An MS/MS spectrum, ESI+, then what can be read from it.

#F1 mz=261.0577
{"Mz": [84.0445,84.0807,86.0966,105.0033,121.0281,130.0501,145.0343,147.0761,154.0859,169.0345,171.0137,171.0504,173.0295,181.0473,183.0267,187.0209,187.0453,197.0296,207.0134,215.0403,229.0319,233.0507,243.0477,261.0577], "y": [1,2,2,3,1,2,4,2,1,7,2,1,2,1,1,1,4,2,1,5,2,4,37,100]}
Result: C8H14NaO8+; most likely C8H14O8 as [M+Na]+. No structure assigned. RT 1.8 min.
Peak assignments: 169.0345: C4H9O7+ (C4H5NaO lost) | 171.0137: C3H7O8+ (C5H7Na lost) | 173.0295: C3H9O8+ (C5H5Na lost) | 187.0453: C4H11O8+ (C4H3Na lost) | 197.0296: C5H9O8+ (C3H5Na lost) | 229.0319: C7H10NaO7+ (CH4O lost) | 243.0477: C8H12NaO7+ (H2O lost) | 261.0577: C8H14NaO8+ precursor
Chance of each structure for C8H14O8 [M+Na]+: 6% 3,4,5,6-tetrahydroxyoctanedioic acid, O=C(O)CC(O)C(O)C(O)C(O)CC(=O)O | 4% 3-Deoxy-manno-oct-2-ulosonic acid, O=C(O)C1(O)CC(O)C(O)C(C(O)CO)O1 | 90% other

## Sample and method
Organism: Solanum lycopersicum
MS platform: Q Exactive
Run details: material: Seedling; time: 48h; extract: methanol-water (1:1); method: Scherzo column, positive ESI, Q Exactive
Study: Tomato Endophyte Positive Mode
Accession: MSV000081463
